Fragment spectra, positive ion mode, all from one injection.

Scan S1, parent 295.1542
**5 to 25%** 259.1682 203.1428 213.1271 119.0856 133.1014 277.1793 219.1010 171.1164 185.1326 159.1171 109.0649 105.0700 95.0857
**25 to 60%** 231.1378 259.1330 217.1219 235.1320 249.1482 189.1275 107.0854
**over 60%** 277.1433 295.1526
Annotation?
Likely formula C16H22O5 ([M+H]+, ion C16H23O5+). Confidence 0.84. Retention 6.0 min.
Peak formulas, by exact mass: 95.0857: C7H11+; 105.0700: C8H9+; 107.0854: C8H11+; 109.0649: C7H9O+; 119.0856: C9H11+; 133.1014: C10H13+; 159.1171: C12H15+; 171.1164: C13H15+; 185.1326: C14H17+; 189.1275: C13H17O+; 203.1428: C14H19O+ (C2H4O4 lost); 213.1271: C15H17O+ (CH6O4 lost); 217.1219: C14H17O2+ (C2H6O3 lost); 219.1010: C13H15O3+ (C3H8O2 lost); 231.1378: C15H19O2+ (CH2O2 + H2O lost); 235.1320: C14H19O3+ (C2H4O2 lost); 249.1482: C15H21O3+ (CH2O2 lost); 259.1330: C16H19O3+ (2 H2O lost); 277.1433: C16H21O4+ (H2O lost); 295.1526: precursor

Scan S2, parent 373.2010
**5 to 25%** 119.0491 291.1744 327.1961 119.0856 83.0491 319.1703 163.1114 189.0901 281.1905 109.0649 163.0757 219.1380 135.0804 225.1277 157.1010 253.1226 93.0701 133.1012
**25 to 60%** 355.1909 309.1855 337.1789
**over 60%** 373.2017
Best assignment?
The ion is C22H29O5+. Confidence 1.00. Retention 6.0 min.
Peak formulas, by exact mass: 83.0491: C5H7O+; 93.0701: C7H9+; 109.0649: C7H9O+; 119.0491: C8H7O+; 119.0856: C9H11+; 133.1012: C10H13+; 135.0804: C9H11O+; 157.1010: C12H13+; 163.0757: C10H11O2+; 163.1114: C11H15O+; 189.0901: C12H13O2+; 219.1380: C14H19O2+; 225.1277: C16H17O+; 253.1226: C17H17O2+; 281.1905: C20H25O+ (C2H4O4 lost); 291.1744: C21H23O+ (CH6O4 lost); 309.1855: C21H25O2+ (CH2O2 + H2O lost); 327.1961: C21H27O3+ (CH2O2 lost); 337.1789: C22H25O3+ (2 H2O lost); 355.1909: C22H27O4+ (H2O lost); 373.2017: precursor

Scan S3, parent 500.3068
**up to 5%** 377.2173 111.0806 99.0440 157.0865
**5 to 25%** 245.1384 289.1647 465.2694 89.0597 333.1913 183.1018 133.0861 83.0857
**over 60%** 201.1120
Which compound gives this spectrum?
Likely formula C22H42O11 ([M+NH4]+, ion C22H46NO11+). Confidence 0.97. Retention 6.0 min.
Peak formulas, by exact mass: 83.0857: C6H11+; 89.0597: C4H9O2+; 133.0861: C6H13O3+; 183.1018: C10H15O3+; 201.1120: C10H17O4+; 245.1384: C12H21O5+; 465.2694: C22H41O10+ (H2O + NH3 lost)

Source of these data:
Source given for the study: environmental samples
Acquired on: Q Exactive
Preparation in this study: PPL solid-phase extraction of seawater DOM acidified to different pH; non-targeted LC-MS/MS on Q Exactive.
Treatment: sample pH 4 before extraction
Extract: PPL solid-phase extraction at pH 4
Material: seawater dissolved organic matter
Setting: coastal pier, seawater
Dataset: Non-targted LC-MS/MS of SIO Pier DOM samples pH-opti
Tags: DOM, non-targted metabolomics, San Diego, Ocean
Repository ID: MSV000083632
